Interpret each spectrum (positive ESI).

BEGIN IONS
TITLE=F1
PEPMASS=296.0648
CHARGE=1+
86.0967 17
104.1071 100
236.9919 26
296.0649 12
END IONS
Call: Glycero-3-phosphocholine, C[N+](C)(C)CCOP(=O)([O-])OCC(O)CO; C8H20NO6P, [M+K]+. No standard was run. Likely class: Glycerophospholipids. Confidence 0.95. Observed at 1.4 min.
Peak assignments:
- 86.0967 C5H12N+
- 104.1071 C5H14NO+ choline
- 236.9919 C5H11KO6P+ from *CCOP(=O)([O-])OCC(O)CO
- 296.0649 precursor
Ranked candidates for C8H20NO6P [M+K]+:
- Glycero-3-phosphocholine, C[N+](C)(C)CCOP(=O)([O-])OCC(O)CO: 0.95
- not listed: 0.05

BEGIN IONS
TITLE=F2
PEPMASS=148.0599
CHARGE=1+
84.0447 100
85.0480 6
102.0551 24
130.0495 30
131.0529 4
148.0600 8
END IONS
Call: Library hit: glutamic acid; C5H9NO4; [M+H]+; NC(CCC(=O)O)C(=O)O. Compound class: Organic acids and derivatives > Carboxylic acids and derivatives. Observed at 1.4 min.
Peak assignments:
- 84.0447 C4H6NO+
- 102.0551 C4H8NO2+
- 130.0495 C5H8NO3+
- 148.0600 precursor

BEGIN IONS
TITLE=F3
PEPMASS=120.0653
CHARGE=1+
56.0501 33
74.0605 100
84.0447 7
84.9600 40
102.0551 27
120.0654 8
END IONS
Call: [M+H]+, C4H9NO3, CC(O)C(N)C(=O)O, threonine [level 2] Could also be Homoserine (NC(CCO)C(=O)O). Class: Organic acids and derivatives > Carboxylic acids and derivatives. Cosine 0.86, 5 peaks. Observed at 1.4 min.
Peak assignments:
- 56.0501 C3H6N+
- 74.0605 C3H8NO+
- 84.0447 C4H6NO+
- 102.0551 C4H8NO2+
- 120.0654 precursor

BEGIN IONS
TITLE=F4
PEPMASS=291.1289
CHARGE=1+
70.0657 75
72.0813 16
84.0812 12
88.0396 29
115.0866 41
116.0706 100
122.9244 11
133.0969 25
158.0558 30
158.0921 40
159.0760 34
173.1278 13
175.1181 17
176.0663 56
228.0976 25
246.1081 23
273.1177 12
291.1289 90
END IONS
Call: Argininosuccinic acid, N=C(NCCCC(N)C(=O)O)NC(CC(=O)O)C(=O)O; C10H18N4O6, [M+H]+. No standard was run. Likely class: Carboxylic acids and derivatives. Confidence 0.98. Observed at 1.4 min.
Peak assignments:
- 70.0657 C4H8N+
- 72.0813 C4H10N+
- 84.0812 C5H10N+
- 88.0396 C3H6NO2+
- 115.0866 C5H11N2O+
- 116.0706 C5H10NO2+ from *CCCC(N)C(=O)O
- 133.0969 C5H13N2O2+ from *NCCCC(N)C(=O)O
- 158.0558 C5H8N3O3+
- 158.0921 C6H12N3O2+ from *C(=N)NCCCC(N)C(=O)O
- 159.0760 C6H11N2O3+
- 173.1278 C8H17N2O2+
- 175.1181 C6H15N4O2+ from *NC(=N)NCCCC(N)C(=O)O
- 176.0663 C5H10N3O4+ from *NC(=N)NC(CC(=O)O)C(=O)O
- 228.0976 C9H14N3O4+
- 246.1081 C9H16N3O5+
- 273.1177 C10H17N4O5+
- 291.1289 precursor
Ranked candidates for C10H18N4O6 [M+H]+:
- Argininosuccinic acid, N=C(NCCCC(N)C(=O)O)NC(CC(=O)O)C(=O)O: 0.98
- not listed: 0.02

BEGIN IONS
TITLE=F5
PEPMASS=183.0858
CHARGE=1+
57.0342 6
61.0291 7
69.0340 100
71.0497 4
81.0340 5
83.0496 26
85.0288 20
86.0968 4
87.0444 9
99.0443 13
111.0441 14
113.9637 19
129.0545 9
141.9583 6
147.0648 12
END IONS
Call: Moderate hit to Mannitol, C(O)(CO)C(O)C(O)C(O)CO; C6H14O6 as [M+H]+. The formula is firmer than the structure. Class: Organooxygen compounds. Observed at 1.4 min.
Peak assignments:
- 57.0342 C3H5O+
- 61.0291 C2H5O2+
- 69.0340 C4H5O+
- 71.0497 C4H7O+
- 81.0340 C5H5O+
- 83.0496 C5H7O+
- 85.0288 C4H5O2+
- 87.0444 C4H7O2+
- 99.0443 C5H7O2+
- 111.0441 C6H7O2+
- 129.0545 C6H9O3+
- 147.0648 C6H11O4+

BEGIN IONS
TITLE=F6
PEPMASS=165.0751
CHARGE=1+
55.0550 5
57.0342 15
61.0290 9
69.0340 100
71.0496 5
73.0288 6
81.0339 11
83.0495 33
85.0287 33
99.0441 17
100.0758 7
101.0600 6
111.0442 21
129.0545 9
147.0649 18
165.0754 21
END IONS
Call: Ion formula C6H13O5+; adduct and structure open. Likely class: Organooxygen compounds. Confidence 1.00. Observed at 1.4 min.
Peak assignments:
- 55.0550 C4H7+
- 57.0342 C3H5O+
- 61.0290 C2H5O2+
- 69.0340 C4H5O+
- 71.0496 C4H7O+
- 73.0288 C3H5O2+
- 81.0339 C5H5O+
- 83.0495 C5H7O+
- 85.0287 C4H5O2+
- 99.0441 C5H7O2+
- 101.0600 C5H9O2+
- 111.0442 C6H7O2+
- 129.0545 C6H9O3+
- 147.0649 C6H11O4+
- 165.0754 precursor

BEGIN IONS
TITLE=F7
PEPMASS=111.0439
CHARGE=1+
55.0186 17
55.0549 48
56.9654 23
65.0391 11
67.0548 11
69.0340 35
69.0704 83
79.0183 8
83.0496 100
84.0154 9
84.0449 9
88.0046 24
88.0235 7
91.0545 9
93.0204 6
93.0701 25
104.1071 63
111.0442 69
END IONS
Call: Ion formula C6H7O2+; adduct and structure open. May be an in-source fragment. Confidence 0.95. Observed at 1.4 min.
Peak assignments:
- 55.0186 C3H3O+
- 55.0549 C4H7+
- 65.0391 C5H5+
- 67.0548 C5H7+
- 69.0340 C4H5O+
- 79.0183 C5H3O+
- 83.0496 C5H7O+
- 111.0442 precursor

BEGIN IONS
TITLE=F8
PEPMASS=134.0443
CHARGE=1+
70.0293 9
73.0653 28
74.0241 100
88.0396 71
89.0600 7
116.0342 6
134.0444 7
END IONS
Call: Ion formula C4H8NO4+; adduct and structure open. Likely class: Carboxylic acids and derivatives. Confidence 1.00. Observed at 1.5 min.
Peak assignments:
- 70.0293 C3H4NO+
- 74.0241 C2H4NO2+
- 88.0396 C3H6NO2+
- 116.0342 C4H6NO3+
- 134.0444 precursor

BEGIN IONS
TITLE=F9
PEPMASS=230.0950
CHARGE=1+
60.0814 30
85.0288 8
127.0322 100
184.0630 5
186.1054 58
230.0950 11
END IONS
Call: Ion formula C9H16N3O2S+; adduct and structure open. Likely class: Carboxylic acids and derivatives. Confidence 1.00. Observed at 1.5 min.
Peak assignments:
- 60.0814 C3H10N+
- 85.0288 C4H5O2+
- 127.0322 C5H7N2S+
- 186.1054 C8H16N3S+
- 230.0950 precursor

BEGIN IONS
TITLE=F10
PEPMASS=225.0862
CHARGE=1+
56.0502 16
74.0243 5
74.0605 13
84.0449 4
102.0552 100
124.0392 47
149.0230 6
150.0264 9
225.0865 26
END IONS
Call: Ion formula C10H13N2O4+; adduct and structure open. Likely class: Carboxylic acids and derivatives. Confidence 1.00. Observed at 1.5 min.
Peak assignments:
- 56.0502 C3H6N+
- 74.0243 C2H4NO2+
- 74.0605 C3H8NO+
- 84.0449 C4H6NO+
- 102.0552 C4H8NO2+
- 124.0392 C6H6NO2+
- 149.0230 C8H5O3+
- 225.0865 precursor

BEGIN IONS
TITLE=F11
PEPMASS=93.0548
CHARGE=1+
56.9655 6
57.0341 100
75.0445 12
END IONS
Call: Ion formula C3H9O3+; adduct and structure open. This ion alone may not settle the call. Confidence 0.98. Observed at 1.5 min.
Peak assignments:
- 57.0341 C3H5O+
- 75.0445 C3H7O2+

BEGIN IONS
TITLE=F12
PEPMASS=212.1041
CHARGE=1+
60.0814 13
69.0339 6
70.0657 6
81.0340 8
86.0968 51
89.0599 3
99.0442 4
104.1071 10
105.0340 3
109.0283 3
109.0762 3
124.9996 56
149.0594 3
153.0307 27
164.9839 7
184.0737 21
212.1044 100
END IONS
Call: Ion formula C7H19NO4P+; adduct and structure open. Likely class: Organic phosphoric acids and derivatives. Confidence 0.96. Observed at 1.5 min.
Peak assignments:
- 60.0814 C3H10N+
- 69.0339 C4H5O+
- 70.0657 C4H8N+
- 81.0340 C5H5O+
- 86.0968 C5H12N+
- 104.1071 C5H14NO+
- 105.0340 C7H5O+
- 124.9996 C2H6O4P+
- 153.0307 C4H10O4P+
- 184.0737 C5H15NO4P+
- 212.1044 precursor
Ranked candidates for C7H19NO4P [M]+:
- 2-[ethoxy(hydroxy)phosphoryl]oxyethyl-trimethylazanium, CCOP(=O)(O)OCC[N+](C)(C)C: 0.32
- not listed: 0.68

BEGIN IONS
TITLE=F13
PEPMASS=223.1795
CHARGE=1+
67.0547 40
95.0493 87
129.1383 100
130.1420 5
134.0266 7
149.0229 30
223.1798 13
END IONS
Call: Ion formula C13H23N2O+; adduct and structure open. Confidence 0.99. Observed at 1.6 min.
Peak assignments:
- 67.0547 C5H7+
- 95.0493 C6H7O+
- 129.1383 C7H17N2+
- 223.1798 precursor

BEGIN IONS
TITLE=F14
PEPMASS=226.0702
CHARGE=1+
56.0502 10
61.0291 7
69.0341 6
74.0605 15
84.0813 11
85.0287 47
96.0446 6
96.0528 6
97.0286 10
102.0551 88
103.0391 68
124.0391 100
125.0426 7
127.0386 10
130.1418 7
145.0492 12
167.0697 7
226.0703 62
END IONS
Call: Ion formula C10H12NO5+; adduct and structure open. Confidence 0.99. Observed at 1.6 min.
Peak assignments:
- 56.0502 C3H6N+
- 61.0291 C2H5O2+
- 69.0341 C4H5O+
- 74.0605 C3H8NO+
- 85.0287 C4H5O2+
- 96.0446 C5H6NO+
- 97.0286 C5H5O2+
- 102.0551 C4H8NO2+
- 103.0391 C4H7O3+
- 124.0391 C6H6NO2+
- 127.0386 C6H7O3+
- 145.0492 C6H9O4+
- 167.0697 C9H11O3+
- 226.0703 precursor
Ranked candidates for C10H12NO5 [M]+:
- O=C(O)CC(O)C[n+]1cccc(C(=O)O)c1 (in silico): 0.09
- O=C(O)c1ccc[n+](CCC(O)C(=O)O)c1 (in silico): 0.07
- not listed: 0.84

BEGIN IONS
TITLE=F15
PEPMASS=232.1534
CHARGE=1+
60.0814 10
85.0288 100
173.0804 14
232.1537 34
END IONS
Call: Lipid CAR 4:0 (C11H21NO4, [M+H]+), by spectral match. Branching and the place of the chain on the backbone are not determined. (acylcarnitine). Observed at 1.6 min.
Peak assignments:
- 60.0814 C3H10N+
- 85.0288 C4H5O2+
- 173.0804 C8H13O4+
- 232.1537 precursor

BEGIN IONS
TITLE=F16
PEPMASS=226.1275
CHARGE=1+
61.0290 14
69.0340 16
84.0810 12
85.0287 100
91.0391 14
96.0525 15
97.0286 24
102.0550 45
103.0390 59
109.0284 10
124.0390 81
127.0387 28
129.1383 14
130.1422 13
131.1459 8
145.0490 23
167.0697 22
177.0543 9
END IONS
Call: Ion formula C8H20NO6+; adduct and structure open. Likely class: Organooxygen compounds. Confidence 1.00. Observed at 1.6 min.
Peak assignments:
- 61.0290 C2H5O2+
- 69.0340 C4H5O+
- 85.0287 C4H5O2+
- 91.0391 C3H7O3+
- 97.0286 C5H5O2+
- 103.0390 C4H7O3+
- 109.0284 C6H5O2+
- 127.0387 C6H7O3+
- 145.0490 C6H9O4+

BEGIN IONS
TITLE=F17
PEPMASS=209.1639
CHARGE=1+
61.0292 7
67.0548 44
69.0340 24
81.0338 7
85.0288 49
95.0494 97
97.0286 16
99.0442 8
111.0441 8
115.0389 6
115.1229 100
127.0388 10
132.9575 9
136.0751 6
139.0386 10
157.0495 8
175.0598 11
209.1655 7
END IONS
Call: Likely formula C12H20N2O ([M+H]+, ion C12H21N2O+). Confidence 0.94. Observed at 1.6 min.
Peak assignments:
- 67.0548 C5H7+
- 69.0340 C4H5O+
- 81.0338 C5H5O+
- 95.0494 C6H7O+
- 115.1229 C6H15N2+
- 136.0751 C8H10NO+
- 209.1655 precursor
Ranked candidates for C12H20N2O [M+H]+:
- 1-[(2R,5S)-2,5-dimethylpiperazin-1-yl]hexa-2,4-dien-1-one, CC=CC=CC(=O)N1CC(C)NCC1C: 0.09
- 1-(2,6-dimethylpiperazin-1-yl)hexa-2,4-dien-1-one, CC=CC=CC(=O)N1C(C)CNCC1C: 0.08
- not listed: 0.83

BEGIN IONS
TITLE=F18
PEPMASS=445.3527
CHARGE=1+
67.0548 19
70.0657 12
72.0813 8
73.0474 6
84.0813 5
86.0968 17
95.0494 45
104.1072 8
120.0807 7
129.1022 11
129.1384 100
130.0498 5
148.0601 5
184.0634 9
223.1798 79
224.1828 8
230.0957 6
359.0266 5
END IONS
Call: Ion formula C26H45N4O2+; adduct and structure open. Confidence 0.98. Observed at 1.6 min.
Peak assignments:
- 67.0548 C5H7+
- 70.0657 C4H8N+
- 72.0813 C4H10N+
- 84.0813 C5H10N+
- 86.0968 C5H12N+
- 95.0494 C6H7O+
- 104.1072 C5H14NO+
- 120.0807 C8H10N+
- 129.1022 C6H13N2O+
- 129.1384 C7H17N2+
- 223.1798 C13H23N2O+
- 230.0957 C17H12N+

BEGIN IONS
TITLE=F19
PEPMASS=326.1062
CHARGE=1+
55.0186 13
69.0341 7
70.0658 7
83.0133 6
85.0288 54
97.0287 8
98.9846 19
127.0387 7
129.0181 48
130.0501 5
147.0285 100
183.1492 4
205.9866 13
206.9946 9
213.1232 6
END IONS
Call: Likely formula C11H16O10 ([M+NH4]+, ion C11H20NO10+). Confidence 0.94. Observed at 1.6 min.
Peak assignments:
- 55.0186 C3H3O+
- 69.0341 C4H5O+
- 83.0133 C4H3O2+
- 85.0288 C4H5O2+
- 97.0287 C5H5O2+
- 127.0387 C6H7O3+
- 129.0181 C5H5O4+
- 147.0285 C5H7O5+

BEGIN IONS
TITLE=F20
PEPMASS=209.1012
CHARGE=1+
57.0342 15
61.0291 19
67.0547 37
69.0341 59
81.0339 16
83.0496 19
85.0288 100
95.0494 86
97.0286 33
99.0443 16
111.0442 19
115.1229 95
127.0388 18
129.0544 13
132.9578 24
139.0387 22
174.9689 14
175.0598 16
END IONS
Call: Likely formula C8H16O6 ([M+H]+, ion C8H17O6+). Confidence 0.94. Observed at 1.7 min.
Peak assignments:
- 57.0342 C3H5O+
- 61.0291 C2H5O2+
- 67.0547 C5H7+
- 69.0341 C4H5O+
- 81.0339 C5H5O+
- 83.0496 C5H7O+
- 85.0288 C4H5O2+
- 95.0494 C6H7O+
- 97.0286 C5H5O2+
- 99.0443 C5H7O2+
- 111.0442 C6H7O2+
- 127.0388 C6H7O3+
- 129.0544 C6H9O3+
- 139.0387 C7H7O3+
- 175.0598 C7H11O5+

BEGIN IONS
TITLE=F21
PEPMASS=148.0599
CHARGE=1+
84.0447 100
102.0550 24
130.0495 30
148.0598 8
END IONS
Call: Level 2: glutamic acid | C5H9NO4 | [M+H]+ | NC(CCC(=O)O)C(=O)O. (Carboxylic acids and derivatives). Observed at 1.7 min.
Peak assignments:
- 84.0447 C4H6NO+
- 102.0550 C4H8NO2+
- 130.0495 C5H8NO3+
- 148.0598 precursor

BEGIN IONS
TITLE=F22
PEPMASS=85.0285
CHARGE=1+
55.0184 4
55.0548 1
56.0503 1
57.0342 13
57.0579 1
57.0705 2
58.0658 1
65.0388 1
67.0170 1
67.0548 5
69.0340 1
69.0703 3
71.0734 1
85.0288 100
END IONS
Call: Ion formula C4H5O2+; adduct and structure open. May be an in-source fragment. Confidence 0.97. Observed at 1.7 min.
Peak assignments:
- 55.0184 C3H3O+
- 57.0342 C3H5O+
- 67.0170 C4H3O+
- 85.0288 precursor

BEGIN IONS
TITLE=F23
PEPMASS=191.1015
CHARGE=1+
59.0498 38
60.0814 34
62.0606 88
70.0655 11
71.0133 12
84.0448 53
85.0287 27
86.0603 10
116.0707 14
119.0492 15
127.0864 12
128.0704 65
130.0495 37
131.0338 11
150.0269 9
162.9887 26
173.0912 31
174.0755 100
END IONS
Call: Likely formula C7H14N2O4 ([M+H]+, ion C7H15N2O4+). Likely class: Carboxylic acids and derivatives. Confidence 0.94. Observed at 1.7 min.
Peak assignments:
- 59.0498 C3H7O+
- 60.0814 C3H10N+
- 62.0606 C2H8NO+
- 70.0655 C4H8N+
- 71.0133 C3H3O2+
- 84.0448 C4H6NO+
- 85.0287 C4H5O2+
- 86.0603 C4H8NO+
- 116.0707 C5H10NO2+
- 127.0864 C6H11N2O+
- 128.0704 C6H10NO2+
- 130.0495 C5H8NO3+
- 131.0338 C5H7O4+
- 173.0912 C7H13N2O3+
- 174.0755 C7H12NO4+
Ranked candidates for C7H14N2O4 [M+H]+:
- n5-(2-hydroxyethyl)-l-glutamine, NC(CCC(=O)NCCO)C(=O)O: 0.07
- 2-amino-5-(2-aminoethoxy)-5-oxopentanoic acid, NCCOC(=O)CCC(N)C(=O)O: 0.06
- not listed: 0.87

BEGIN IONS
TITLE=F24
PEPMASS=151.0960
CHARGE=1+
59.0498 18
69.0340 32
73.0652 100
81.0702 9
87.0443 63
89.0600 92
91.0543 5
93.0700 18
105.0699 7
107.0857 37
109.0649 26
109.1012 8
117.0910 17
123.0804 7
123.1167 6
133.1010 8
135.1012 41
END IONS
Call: Ion formula C6H15O4+; adduct and structure open. Likely class: Organooxygen compounds. Confidence 1.00. Observed at 1.7 min.
Peak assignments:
- 59.0498 C3H7O+
- 69.0340 C4H5O+
- 73.0652 C4H9O+
- 87.0443 C4H7O2+
- 89.0600 C4H9O2+

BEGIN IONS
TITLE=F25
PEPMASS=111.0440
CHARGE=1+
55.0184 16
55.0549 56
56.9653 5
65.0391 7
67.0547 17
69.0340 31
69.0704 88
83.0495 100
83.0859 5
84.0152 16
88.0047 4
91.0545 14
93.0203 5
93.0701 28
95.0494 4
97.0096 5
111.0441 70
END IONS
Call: Ion formula C6H7O2+; adduct and structure open. Confidence 0.95. Observed at 1.8 min.
Peak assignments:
- 55.0184 C3H3O+
- 55.0549 C4H7+
- 65.0391 C5H5+
- 67.0547 C5H7+
- 69.0340 C4H5O+
- 83.0495 C5H7O+
- 111.0441 precursor

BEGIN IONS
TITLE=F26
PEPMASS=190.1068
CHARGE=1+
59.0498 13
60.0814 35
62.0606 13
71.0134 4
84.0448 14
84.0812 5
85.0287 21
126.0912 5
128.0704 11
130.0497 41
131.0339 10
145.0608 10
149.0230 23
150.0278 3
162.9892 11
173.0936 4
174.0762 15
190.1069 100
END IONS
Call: Ion formula C8H16NO4+; adduct and structure open. Confidence 0.99. Observed at 1.8 min.
Peak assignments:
- 59.0498 C3H7O+
- 60.0814 C3H10N+
- 62.0606 C2H8NO+
- 71.0134 C3H3O2+
- 84.0448 C4H6NO+
- 84.0812 C5H10N+
- 85.0287 C4H5O2+
- 126.0912 C7H12NO+
- 128.0704 C6H10NO2+
- 130.0497 C5H8NO3+
- 131.0339 C5H7O4+
- 174.0762 C7H12NO4+
- 190.1069 precursor

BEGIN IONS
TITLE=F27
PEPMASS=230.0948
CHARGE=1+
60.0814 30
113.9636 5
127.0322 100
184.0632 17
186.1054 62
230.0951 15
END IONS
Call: Ion formula C9H16N3O2S+; adduct and structure open. Likely class: Carboxylic acids and derivatives. Confidence 1.00. Observed at 1.8 min.
Peak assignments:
- 60.0814 C3H10N+
- 113.9636 C3NO2S+
- 127.0322 C5H7N2S+
- 186.1054 C8H16N3S+
- 230.0951 precursor

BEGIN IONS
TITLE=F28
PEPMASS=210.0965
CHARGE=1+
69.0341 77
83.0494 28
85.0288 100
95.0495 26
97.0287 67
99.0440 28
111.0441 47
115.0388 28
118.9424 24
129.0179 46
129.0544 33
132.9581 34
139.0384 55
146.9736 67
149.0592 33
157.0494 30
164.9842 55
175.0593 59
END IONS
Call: Likely formula C7H12O6 ([M+NH4]+, ion C7H16NO6+). Confidence 0.97. Observed at 1.9 min.
Peak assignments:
- 69.0341 C4H5O+
- 83.0494 C5H7O+
- 85.0288 C4H5O2+
- 95.0495 C6H7O+
- 97.0287 C5H5O2+
- 99.0440 C5H7O2+
- 111.0441 C6H7O2+
- 115.0388 C5H7O3+
- 129.0179 C5H5O4+
- 129.0544 C6H9O3+
- 139.0384 C7H7O3+
- 157.0494 C7H9O4+
- 175.0593 C7H11O5+

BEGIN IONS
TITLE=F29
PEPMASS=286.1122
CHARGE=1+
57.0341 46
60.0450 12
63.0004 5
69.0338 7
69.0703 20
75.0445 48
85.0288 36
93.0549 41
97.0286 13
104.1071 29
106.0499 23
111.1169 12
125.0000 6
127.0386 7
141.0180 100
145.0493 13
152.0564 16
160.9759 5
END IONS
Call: Ion formula C9H20NO9+; adduct and structure open. Confidence 1.00. Observed at 1.9 min.
Peak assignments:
- 57.0341 C3H5O+
- 69.0338 C4H5O+
- 69.0703 C5H9+
- 75.0445 C3H7O2+
- 85.0288 C4H5O2+
- 93.0549 C3H9O3+
- 97.0286 C5H5O2+
- 111.1169 C8H15+
- 127.0386 C6H7O3+
- 141.0180 C6H5O4+
- 145.0493 C6H9O4+

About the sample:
The study covers: Bacteria, Fungi
Acquired on: Q Exactive Plus
Setting: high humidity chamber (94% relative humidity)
Material: building material coupon swab
Study: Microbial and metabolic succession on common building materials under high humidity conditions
Keywords: metabolomics, built environment
